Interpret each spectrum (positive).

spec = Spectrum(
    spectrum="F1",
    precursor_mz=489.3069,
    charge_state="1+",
    ions={70.065: (825, "C4H8N+"), 72.081: (77, "C4H10N+"), 86.097: (999, "C5H12N+"), 91.889: 156, 116.071: (589, "C5H10NO2+"), 120.081: (839, "C8H10N+"), 121.085: 75, 138.092: (84, "C8H12NO+"), 180.102: (416, "C10H14NO2+"), 229.155: (370, "C11H21N2O3+"), 233.165: (849, "C14H21N2O+"), 234.169: 115, 243.171: (808, "C12H23N2O3+"), 244.175: 94, 261.160: (674, "C15H21N2O2+"), 262.164: 172, 413.392: 75, 459.365: 92}
)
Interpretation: C26H41N4O5+; most likely C26H40N4O5 as [M+H]+. No structure assigned. RT 3.4 min.

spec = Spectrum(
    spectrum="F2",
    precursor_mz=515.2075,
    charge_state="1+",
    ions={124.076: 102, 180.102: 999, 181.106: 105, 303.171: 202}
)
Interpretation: Unassigned. RT 3.4 min.

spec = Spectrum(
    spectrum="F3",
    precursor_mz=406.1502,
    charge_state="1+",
    ions={133.029: (87, "C8H5O2+"), 137.061: (93, "C8H9O2+"), 149.060: (553, "C9H9O2+"), 150.068: (131, "C9H10O2+•"), 153.055: (88, "C8H9O3+"), 161.060: (542, "C10H9O2+"), 195.066: (500, "C10H11O4+"), 203.071: (452, "C12H11O3+"), 204.074: 131, 220.097: (224, "C12H14NO3+ loss of C8H10O5"), 221.082: (81, "C12H13O4+ loss of C8H11NO4"), 236.092: (96, "C12H14NO4+ loss of C8H10O4"), 280.119: (145, "C14H18NO5+ loss of C6H6O3"), 285.112: (163, "C17H17O4+ loss of C3H7NO4"), 311.092: (389, "C18H15O5+ loss of C2H9NO3"), 343.166: 83, 371.113: (999, "C20H19O7+ loss of H2O + NH3"), 372.116: 259}
)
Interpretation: Ion formula C20H24NO8+; adduct and structure open. RT 3.4 min.

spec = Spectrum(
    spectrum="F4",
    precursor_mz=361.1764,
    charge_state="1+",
    ions={124.076: (235, "C7H10NO+"), 148.076: (174, "C9H10NO+"), 166.087: (46, "C9H12NO2+ loss of C10H13NO3"), 174.092: (51, "C11H12NO+ loss of C8H13NO4"), 178.087: (214, "C10H12NO2+ loss of C9H13NO3"), 190.087: (71, "C11H12NO2+ loss of C8H13NO3"), 220.097: (999, "C12H14NO3+ loss of C7H11NO2"), 221.100: 132, 230.121: 41, 236.092: (329, "C12H14NO4+ loss of C7H11NO"), 237.096: 58, 273.160: (125, "C16H21N2O2+ loss of C3H4O3"), 343.166: (203, "C19H23N2O4+ loss of H2O"), 344.169: 64}
)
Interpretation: C19H25N2O5+; most likely C19H24N2O5 as [M+H]+. No structure assigned. RT 3.5 min.

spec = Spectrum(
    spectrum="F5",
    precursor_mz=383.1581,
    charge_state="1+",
    ions={53.055: 51, 59.050: (75, "C3H7O+"), 68.054: 70, 70.066: (64, "C4H8N+"), 70.921: 57, 72.081: (106, "C4H10N+"), 165.091: (66, "C10H13O2+"), 169.024: (70, "C6H5N2O4+"), 173.133: (63, "C13H17+"), 220.134: (291, "C13H18NO2+ loss of C6H6NNaO3"), 237.160: (75, "C13H21N2O2+ loss of C6H3NaO3"), 247.164: 70, 259.082: (546, "C12H14NNaO4+•"), 307.354: 66, 383.158: (999, "C19H24N2NaO5+ (precursor)")}
)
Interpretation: Ion formula C19H24N2NaO5+; adduct and structure open. This ion alone may not settle the call. RT 3.5 min.

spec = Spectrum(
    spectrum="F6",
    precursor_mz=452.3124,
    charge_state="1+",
    ions={81.070: (61, "C6H9+"), 95.061: (163, "C5H7N2+"), 95.086: (68, "C7H11+"), 110.072: (897, "C5H8N3+"), 110.902: 56, 112.087: (97, "C5H10N3+"), 116.072: (61, "C5H10NO2+"), 124.076: (131, "C7H10NO+"), 137.060: (103, "C8H9O2+"), 156.077: (426, "C6H10N3O2+"), 180.102: (915, "C10H14NO2+"), 181.106: 74, 181.839: 63, 213.874: 57, 275.293: 71, 303.171: 384, 406.307: (183, "C23H40N3O3+ loss of CH2O2"), 452.313: (999, "C24H42N3O5+ (precursor)")}
)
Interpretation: C24H42N3O5+; most likely C24H41N3O5 as [M+H]+. No structure assigned. RT 3.5 min.
Chance of each structure for C24H41N3O5 [M+H]+: O=C(O)CCCCCCCCCCCCCCCCC(=O)NC(Cc1cnc[nH]1)C(=O)O (in silico) 12%; O=C(CCCCCCCC1OC1CCCCCCCCO)NC(Cc1cnc[nH]1)C(=O)O (in silico) 7%; none of these 81%

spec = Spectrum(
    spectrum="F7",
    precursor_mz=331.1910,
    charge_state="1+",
    ions={60.045: 65, 72.081: 90, 91.889: 178, 91.892: 94, 95.049: (73, "C6H7O+"), 95.086: (63, "C7H11+"), 97.101: (61, "C7H13+"), 107.086: (78, "C8H11+"), 137.060: (80, "C8H9O2+ loss of C12H18O2"), 143.107: (67, "C8H15O2+ loss of C12H12O2"), 147.044: (277, "C9H7O2+ loss of C11H20O2"), 149.060: (63, "C9H9O2+ loss of C11H18O2"), 159.117: (65, "C12H15+ loss of C8H12O4"), 161.060: (70, "C10H9O2+ loss of C10H18O2"), 168.138: 114, 178.059: 120, 215.070: (56, "C13H11O3+ loss of C7H16O"), 331.191: (999, "C20H27O4+ (precursor)")}
)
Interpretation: Ion formula C20H27O4+; adduct and structure open. RT 3.5 min.

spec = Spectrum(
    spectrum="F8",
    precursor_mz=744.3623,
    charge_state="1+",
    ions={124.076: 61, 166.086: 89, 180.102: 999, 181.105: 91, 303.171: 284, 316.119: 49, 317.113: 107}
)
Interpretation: No confident match or formula. RT 3.5 min.

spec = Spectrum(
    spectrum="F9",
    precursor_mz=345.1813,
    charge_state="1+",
    ions={89.060: 92, 95.086: (66, "C7H11+"), 120.950: 59, 121.102: (60, "C9H13+"), 126.022: 94, 133.086: 73, 148.076: (353, "C9H10NO+ loss of C10H15NO3"), 169.195: 60, 190.087: (174, "C11H12NO2+ loss of C8H13NO2"), 208.097: (426, "C11H14NO3+ loss of C8H11NO"), 222.113: (132, "C12H16NO3+ loss of C7H9NO"), 243.149: (96, "C15H19N2O+ loss of C4H6O3"), 275.201: 75, 285.087: 115, 285.160: (523, "C17H21N2O2+ loss of C2H4O2"), 293.210: 63, 327.170: (84, "C19H23N2O3+ loss of H2O"), 345.182: (999, "C19H25N2O4+ (precursor)")}
)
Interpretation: C19H25N2O4+; most likely C19H24N2O4 as [M+H]+. No structure assigned. RT 3.5 min.

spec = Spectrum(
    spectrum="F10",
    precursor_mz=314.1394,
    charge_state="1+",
    ions={93.070: (51, "C7H9+"), 120.081: (999, "C8H10N+ loss of C10H10O4"), 121.065: (236, "C8H9O+ loss of C10H11NO3"), 121.084: 123, 131.050: (47, "C9H7O+ loss of C9H13NO3"), 149.060: (130, "C9H9O2+ loss of C9H11NO2"), 166.087: (688, "C9H12NO2+ loss of C9H8O2"), 167.090: 81, 177.128: (44, "C12H17O+ loss of C6H3NO3"), 292.685: 46}
)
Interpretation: Ion formula C18H20NO4+; adduct and structure open. RT 3.6 min.

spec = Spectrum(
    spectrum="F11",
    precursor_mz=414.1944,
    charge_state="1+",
    ions={56.965: 47, 57.969: 51, 67.055: (72, "C5H7+"), 81.034: (81, "C5H5O+"), 91.890: 59, 126.022: (473, "C2H8NO3S+"), 137.061: (71, "C8H9O2+"), 142.939: 154, 151.076: (999, "C9H11O2+"), 152.079: 87, 159.117: (64, "C12H15+"), 191.107: (182, "C12H15O2+"), 237.949: 58, 264.127: (100, "C11H22NO4S+ loss of C9H10O2"), 271.170: (70, "C18H23O2+ loss of C2H9NO4S"), 288.123: 144, 289.178: 82, 333.085: 66}
)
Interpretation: C20H32NO6S+; most likely C20H31NO6S as [M+H]+. No structure assigned. RT 3.6 min.
Chance of each structure for C20H31NO6S [M+H]+: Cc1c(O)cc2c(c1C)OC(C)(CCCC(C)C(=O)NCCS(=O)(=O)O)CC2 (in silico) 23%; none of these 77%

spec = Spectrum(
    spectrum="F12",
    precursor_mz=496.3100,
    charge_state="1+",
    ions={70.065: (112, "C4H8N+"), 91.889: 163, 109.102: (75, "C8H13+"), 121.101: (77, "C9H13+"), 161.133: (247, "C12H17+"), 180.102: (127, "C10H14NO2+"), 240.045: 78, 251.196: 66, 255.211: (137, "C19H27+"), 353.179: (85, "C19H29O4S+ loss of C8H17NO"), 380.332: 96, 398.342: (781, "C27H44NO+ loss of H2O4S"), 399.346: 337, 413.118: 75, 416.354: (370, "C27H46NO2+ loss of SO3"), 417.356: 207, 455.508: 79, 496.310: (999, "C27H46NO5S+ (precursor)")}
)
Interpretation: C27H46NO5S+; most likely C27H45NO5S as [M+H]+. No structure assigned. RT 3.6 min.
Chance of each structure for C27H45NO5S [M+H]+: CC1CCC2(NC1)OC1CC3C4CCC5CC(OS(=O)(=O)O)CCC5(C)C4CCC3(C)C1C2C (in silico) 19%; none of these 81%

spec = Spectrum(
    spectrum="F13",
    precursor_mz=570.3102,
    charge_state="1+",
    ions={70.066: (428, "C4H8N+"), 100.076: (104, "C5H10NO+"), 121.065: (256, "C8H9O+"), 161.096: (124, "C11H13O+"), 161.133: (324, "C12H17+"), 165.091: (105, "C10H13O2+"), 255.211: (846, "C19H27+"), 256.214: 141, 353.179: (280, "C19H29O4S+"), 365.284: (254, "C26H37O+"), 394.311: (233, "C27H40NO+ loss of C2H8O7S"), 412.321: (999, "C27H42NO2+ loss of C2H6O6S"), 413.325: 245, 430.331: (160, "C27H44NO3+ loss of C2H4O5S"), 472.342: (111, "C29H46NO4+ loss of H2O4S"), 510.290: (419, "C27H44NO6S+ loss of C2H4O2"), 511.293: 136, 570.310: (273, "C29H48NO8S+ (precursor)")}
)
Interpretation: C29H48NO8S+; most likely C29H47NO8S as [M+H]+. No structure assigned. RT 3.7 min.

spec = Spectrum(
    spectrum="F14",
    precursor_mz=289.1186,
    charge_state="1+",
    ions={90.977: 100, 91.889: 22, 135.092: (85, "C8H11N2+ loss of C7H6O4"), 153.103: (24, "C8H13N2O+ loss of C7H4O3"), 166.086: (36, "C9H12NO2+ loss of C6H5NO2"), 220.935: 72, 243.113: (194, "C14H15N2O2+ loss of CH2O2"), 244.116: 20, 258.101: 26, 271.108: (409, "C15H15N2O3+ loss of H2O"), 272.111: 51, 289.118: (999, "C15H17N2O4+ (precursor)")}
)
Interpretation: C15H17N2O4+; most likely C15H16N2O4 as [M+H]+. No structure assigned. Likely class: Organooxygen compounds. RT 3.7 min.

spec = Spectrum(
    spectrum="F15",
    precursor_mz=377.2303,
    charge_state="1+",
    ions={71.049: (18, "C4H7O+"), 91.889: 32, 123.080: (17, "C8H11O+"), 139.037: (80, "C5H8NaO3+"), 139.989: 17, 171.102: (18, "C9H15O3+"), 179.071: (18, "C10H11O3+ loss of C10H23NaO2"), 180.048: 32, 180.066: 44, 206.028: 26, 224.038: 75, 225.041: 20, 261.183: (253, "C15H26NaO2+ loss of C5H8O3"), 262.186: 28, 280.892: 17, 293.072: 17, 359.219: (60, "C20H32NaO4+ loss of H2O"), 377.230: (999, "C20H34NaO5+ (precursor)")}
)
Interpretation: Ion formula C20H34NaO5+; adduct and structure open. RT 3.7 min.
Chance of each structure for C20H34O5 [M+Na]+: dinoprost, CCCCCC(O)C=CC1C(O)CC(O)C1CC=CCCCC(=O)O 13%; 6-beta-Prostaglandin I1, CCCCCC(O)C=CC1C(O)CC2OC(CCCCC(=O)O)CC21 6%; PGD1, CCCCCC(O)C=CC1C(=O)CC(O)C1CCCCCCC(=O)O 4%; none of these 77%

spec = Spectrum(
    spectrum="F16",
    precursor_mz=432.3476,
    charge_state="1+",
    ions={84.081: (92, "C5H10N+"), 89.060: 82, 91.052: 56, 91.889: 109, 107.086: (75, "C8H11+"), 112.076: (140, "C6H10NO+"), 133.086: 132, 140.108: (73, "C8H14NO+"), 147.081: (57, "C10H11O+"), 162.128: (142, "C11H16N+"), 191.108: (58, "C12H15O2+"), 193.878: 60, 273.222: (90, "C19H29O+ loss of C8H17NO2"), 274.225: 61, 414.337: (747, "C27H44NO2+ loss of H2O"), 415.341: 314, 416.345: 73, 432.348: (999, "C27H46NO3+ (precursor)")}
)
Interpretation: Ion formula C27H46NO3+; adduct and structure open. RT 3.7 min.

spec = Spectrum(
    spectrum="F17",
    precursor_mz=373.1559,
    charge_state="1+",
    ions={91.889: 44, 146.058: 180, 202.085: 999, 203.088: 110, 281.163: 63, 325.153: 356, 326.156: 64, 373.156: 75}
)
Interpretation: Unassigned. RT 3.7 min.

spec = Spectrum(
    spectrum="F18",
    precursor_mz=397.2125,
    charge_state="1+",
    ions={180.102: (165, "C10H14NO2+"), 272.128: (999, "C16H18NO3+ loss of C7H11NO"), 273.132: 175, 303.171: (72, "C17H23N2O3+ loss of C6H6O")}
)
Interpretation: Ion formula C23H29N2O4+; adduct and structure open. RT 3.7 min.

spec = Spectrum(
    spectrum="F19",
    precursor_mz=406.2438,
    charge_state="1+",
    ions={70.066: 94, 71.050: (67, "C4H7O+"), 81.070: (89, "C6H9+"), 121.065: (100, "C8H9O+"), 135.081: (75, "C9H11O+"), 167.144: (87, "C11H19O+"), 173.133: (159, "C13H17+"), 183.118: (71, "C14H15+"), 191.144: (149, "C13H19O+"), 201.128: (127, "C14H17O+"), 209.155: (280, "C13H21O2+ loss of C6H15NO6"), 219.139: (214, "C14H19O2+ loss of C5H17NO6"), 237.149: 366, 238.153: 138, 255.160: (999, "C14H23O4+ loss of C5H13NO4"), 256.163: 131, 281.096: 96, 287.870: 66}
)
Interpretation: C19H36NO8+; most likely C19H32O8 as [M+NH4]+. No structure assigned. RT 3.7 min.

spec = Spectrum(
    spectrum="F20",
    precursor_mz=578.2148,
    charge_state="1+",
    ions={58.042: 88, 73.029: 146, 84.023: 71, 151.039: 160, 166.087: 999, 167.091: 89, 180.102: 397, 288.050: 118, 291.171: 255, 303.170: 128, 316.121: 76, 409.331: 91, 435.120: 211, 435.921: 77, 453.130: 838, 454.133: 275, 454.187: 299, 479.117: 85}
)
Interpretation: Unknown. RT 4.0 min.

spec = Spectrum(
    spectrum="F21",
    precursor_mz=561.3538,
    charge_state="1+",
    ions={119.086: (171, "C9H11+"), 133.102: (212, "C10H13+"), 136.040: (240, "C7H6NO2+"), 145.102: (212, "C11H13+"), 154.050: (203, "C7H8NO3+"), 159.117: (232, "C12H15+"), 185.133: (210, "C14H17+"), 199.149: (236, "C15H19+"), 209.133: (258, "C16H17+"), 213.164: (329, "C16H21+"), 227.144: (235, "C16H19O+"), 236.092: (487, "C12H14NO4+"), 319.242: (509, "C24H31+"), 337.253: (813, "C24H33O+"), 338.257: 219, 490.295: (999, "C31H40NO4+ loss of H9NO3"), 491.300: 327, 508.309: 180}
)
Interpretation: C31H49N2O7+; most likely C31H45NO7 as [M+NH4]+. No structure assigned. RT 4.0 min.
Chance of each structure for C31H45NO7 [M+NH4]+: CC(CCC(=O)Nc1ccc(O)c(C(=O)O)c1)C1CCC2C3C(O)CC4CC(O)CCC4(C)C3CC(O)C12C (in silico) 15%; none of these 85%

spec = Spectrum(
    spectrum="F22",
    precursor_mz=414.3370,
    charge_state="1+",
    ions={90.977: 51, 91.889: 49, 93.070: (36, "C7H9+"), 109.102: (49, "C8H13+"), 126.128: (40, "C8H16N+"), 129.055: 37, 133.102: (40, "C10H13+"), 142.939: 35, 147.117: (39, "C11H15+"), 157.101: (67, "C12H13+"), 159.117: (60, "C12H15+"), 230.121: 101, 253.195: (123, "C19H25+ loss of C8H19NO2"), 271.206: (44, "C19H27O+ loss of C8H17NO"), 288.127: 51, 347.135: 41, 396.327: (98, "C27H42NO+ loss of H2O"), 414.337: (999, "C27H44NO2+ (precursor)")}
)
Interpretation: Ion formula C27H44NO2+; adduct and structure open. Likely class: Steroids and steroid derivatives. RT 4.0 min.
Chance of each structure for C27H43NO2 [M+H]+: CC1CCC2(NC1)OC1CC3C4C=CC5CC(O)CCC5(C)C4CCC3(C)C1C2C 14%; CC1CC=C(C(C)C2C(O)CC3C4CC=C5CC(O)CCC5(C)C4CCC32C)NC1 11%; Solasodine, CC1CCC2(NC1)OC1CC3C4CC=C5CC(O)CCC5(C)C4CCC3(C)C1C2C 10%; CCC1CCC2(CC3C(CC4C5CC=C6CC(O)CCC6(C)C5CCC34C)O2)NC1 7%; CC1CCNC2(C1)OC1CC3C4CC=C5CC(O)CCC5(C)C4CCC3(C)C1C2C 7%; none of these 51%

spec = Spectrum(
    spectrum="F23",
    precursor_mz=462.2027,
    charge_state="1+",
    ions={130.066: (999, "C9H8N+"), 131.069: 90, 255.113: (47, "C15H15N2O2+"), 273.124: (189, "C15H17N2O3+ loss of C11H11NO2"), 315.134: (60, "C17H19N2O4+ loss of C9H9NO"), 333.145: (332, "C17H21N2O5+ loss of C9H7N"), 334.149: 84}
)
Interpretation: Ion formula C26H28N3O5+; adduct and structure open. RT 4.0 min.

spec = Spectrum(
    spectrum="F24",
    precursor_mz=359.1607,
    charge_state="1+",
    ions={53.913: 50, 73.907: 60, 81.070: (78, "C6H9+"), 90.977: 67, 91.041: 65, 117.070: (88, "C9H9+"), 229.134: (202, "C14H17N2O+ loss of C5H6O4"), 241.898: 92, 267.091: 74, 271.144: (999, "C16H19N2O2+ loss of C3H4O3"), 272.148: 180, 289.155: (125, "C16H21N2O3+ loss of C3H2O2"), 299.140: (449, "C17H19N2O3+ loss of C2H4O2"), 300.142: 110, 341.150: (448, "C19H21N2O4+ loss of H2O"), 359.160: (112, "C19H23N2O5+ (precursor)")}
)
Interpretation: Tentative composition C19H23N2O5+. RT 4.1 min.

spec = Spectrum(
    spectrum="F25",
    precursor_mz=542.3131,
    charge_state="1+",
    ions={91.889: 198, 136.040: (240, "C7H6NO2+"), 154.050: (187, "C7H8NO3+"), 157.102: (183, "C12H13+"), 162.113: (619, "C7H16NO3+"), 199.149: (261, "C15H19+"), 209.133: (300, "C16H17+"), 223.149: (177, "C17H19+"), 227.143: (363, "C16H19O+"), 235.149: (145, "C18H19+"), 236.092: (332, "C12H14NO4+"), 253.159: (164, "C18H21O+"), 307.243: 175, 317.227: 417, 335.237: 999, 336.241: 257, 353.248: 482, 524.301: 197}
)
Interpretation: Best formula C28H47NO7S as [M+H]+; not identified further. RT 4.3 min.

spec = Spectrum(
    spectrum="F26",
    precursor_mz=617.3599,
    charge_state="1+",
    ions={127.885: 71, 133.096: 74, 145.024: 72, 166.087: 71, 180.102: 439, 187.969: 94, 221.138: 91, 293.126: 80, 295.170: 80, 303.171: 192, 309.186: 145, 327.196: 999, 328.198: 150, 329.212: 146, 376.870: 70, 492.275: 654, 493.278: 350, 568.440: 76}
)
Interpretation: No confident match or formula. RT 4.4 min.

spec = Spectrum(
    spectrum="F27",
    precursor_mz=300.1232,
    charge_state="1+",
    ions={69.070: (53, "C5H9+"), 81.070: (47, "C6H9+"), 89.060: 139, 95.086: (46, "C7H11+"), 133.086: 46, 147.081: (999, "C10H11O+ loss of C7H7NO3"), 148.084: 96, 149.097: (44, "C10H13O+ loss of C7H5NO3"), 282.113: (122, "C17H16NO3+ loss of H2O"), 283.116: 54, 283.176: 45, 300.123: (488, "C17H18NO4+ (precursor)")}
)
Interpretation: C17H18NO4+; most likely C17H17NO4 as [M+H]+. No structure assigned. RT 4.5 min.
Chance of each structure for C17H17NO4 [M+H]+: 2-hydroxy-5-[(4-propan-2-ylbenzoyl)amino]benzoic acid, CC(C)c1ccc(C(=O)Nc2ccc(O)c(C(=O)O)c2)cc1 38%; none of these 62%

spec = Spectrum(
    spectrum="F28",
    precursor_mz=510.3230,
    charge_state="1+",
    ions={81.070: (458, "C6H9+"), 95.086: (392, "C7H11+"), 107.086: (521, "C8H11+"), 121.102: (537, "C9H13+"), 133.101: (451, "C10H13+"), 135.117: (623, "C10H15+"), 147.117: (502, "C11H15+"), 149.133: (534, "C11H17+"), 159.117: (432, "C12H15+"), 161.133: (615, "C12H17+"), 175.149: (599, "C13H19+"), 177.128: (548, "C12H17O+"), 201.164: (730, "C15H21+"), 215.180: (494, "C16H23+"), 236.092: (999, "C12H14NO4+"), 321.258: (524, "C24H33+ loss of C7H11NO5"), 339.268: (850, "C24H35O+ loss of C7H9NO4"), 492.311: (736, "C31H42NO4+ loss of H2O")}
)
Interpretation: Tentative composition C31H44NO5+. RT 4.6 min.

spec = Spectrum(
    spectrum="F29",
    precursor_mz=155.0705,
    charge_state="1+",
    ions={67.055: (83, "C5H7+ loss of C3H4O3"), 71.049: (77, "C4H7O+ loss of C4H4O2"), 72.937: 59, 81.034: (54, "C5H5O+ loss of C3H6O2"), 95.049: (999, "C6H7O+ loss of C2H4O2"), 95.086: 52, 96.053: 72, 97.065: (200, "C6H9O+ loss of C2H2O2"), 111.044: (61, "C6H7O2+ loss of C2H4O"), 113.108: 161, 113.964: 152, 114.055: 98, 123.044: (51, "C7H7O2+ loss of CH4O"), 125.060: (98, "C7H9O2+ loss of CH2O"), 127.076: (241, "C7H11O2+ loss of CO"), 131.975: 49, 136.040: 88, 155.071: (342, "C8H11O3+ (precursor)")}
)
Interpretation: Ion formula C8H11O3+; adduct and structure open. RT 4.8 min.

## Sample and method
Sample origin: Homo sapiens
MS platform: Q Exactive
Preparation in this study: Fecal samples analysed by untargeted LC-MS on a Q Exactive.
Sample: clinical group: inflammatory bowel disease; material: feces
Study: IBD Stool Samples Metabolomics
